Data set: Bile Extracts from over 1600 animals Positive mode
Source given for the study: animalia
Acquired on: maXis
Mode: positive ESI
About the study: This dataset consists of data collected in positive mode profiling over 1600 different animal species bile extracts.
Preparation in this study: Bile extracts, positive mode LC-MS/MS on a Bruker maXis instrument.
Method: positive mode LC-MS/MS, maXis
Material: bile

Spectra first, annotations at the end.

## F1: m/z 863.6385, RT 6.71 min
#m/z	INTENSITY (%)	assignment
385.312	8.0	C26H41O2+
386.314	2.7
441.263	5.4
442.265	2.6
443.311	100.0
444.315	28.1
445.314	4.9
457.291	2.6
461.323	22.6
462.327	6.2
## F2: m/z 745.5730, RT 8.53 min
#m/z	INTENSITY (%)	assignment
135.123	12.7
161.135	17.1
163.150	12.7
184.072	15.0
201.166	19.7
203.182	13.2
215.178	20.8	C16H23+
355.263	28.2	C24H35O2+
357.276	63.7	C24H37O2+
358.275	17.8
371.295	100.0	C25H39O2+
372.293	28.3
742.534	12.4
743.491	22.1
## F3: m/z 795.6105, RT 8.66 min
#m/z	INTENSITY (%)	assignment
161.136	13.6
175.151	9.5
184.076	11.4
201.166	15.9
215.183	11.2
321.258	14.8	C24H33+
339.266	23.0	C24H35O+
340.267	9.4
355.263	23.8	C24H35O2+
357.277	100.0	C24H37O2+
358.280	31.3
385.309	89.9	C26H41O2+
386.311	27.8
793.531	13.4
## F4: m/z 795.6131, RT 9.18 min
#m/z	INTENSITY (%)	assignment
175.156	7.1
189.164	9.5	C14H21+
195.147	8.6
201.165	16.3	C15H21+
215.179	15.1	C16H23+
243.214	6.7
303.226	7.2
339.271	18.6	C24H35O+
357.276	49.9	C24H37O2+
358.281	11.1
385.308	100.0	C26H41O2+
386.311	32.0
793.526	6.7
793.563	8.1

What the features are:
F1 (863.6385): The ion is C52H88NaO8+. Likely class: Steroids and steroid derivatives.
F2 (745.5730): The ion is C49H77O5+.
F3 (795.6105): The ion is C50H83O7+.
Structure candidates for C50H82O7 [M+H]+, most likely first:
  CCC1C(O)C2C3CCC(C(C)CCC(=O)OC4CCC5(C)C(C4)CC(O)C4C5CCC5(C)C(C(C)CCC(=O)O)CCC45)C3(C)CCC2C2(C)CCC(O)CC12 (in silico), p=0.07
  CC1CC2CC(O)CCC2(C)C2CC(O)C3(C)C(C(C)CCCC(=O)OC4CCC5(C)C(C4)CC(O)C4C5CCC5(C)C(C(C)CCC(=O)O)CCC45)CCC3C12, p=0.04
  COC(OC(=O)CCC(C)C1CCC2C3CCC4CC(O)CCC4(C)C3CCC12C)OC(=O)CCC(C)C1CCC2C3CCC4CC(O)CCC4(C)C3CCC12C, p=0.04
  none of these, p=0.85
F4 (795.6131): The ion is C50H83O7+.
Structure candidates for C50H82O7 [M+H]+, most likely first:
  CCC1C(O)C2C3CCC(C(C)CCC(=O)OC4CCC5(C)C(C4)CC(O)C4C5CCC5(C)C(C(C)CCC(=O)O)CCC45)C3(C)CCC2C2(C)CCC(O)CC12 (in silico), p=0.07
  CC1CC2CC(O)CCC2(C)C2CC(O)C3(C)C(C(C)CCCC(=O)OC4CCC5(C)C(C4)CC(O)C4C5CCC5(C)C(C(C)CCC(=O)O)CCC45)CCC3C12, p=0.04
  COC(OC(=O)CCC(C)C1CCC2C3CCC4CC(O)CCC4(C)C3CCC12C)OC(=O)CCC(C)C1CCC2C3CCC4CC(O)CCC4(C)C3CCC12C, p=0.04
  none of these, p=0.85
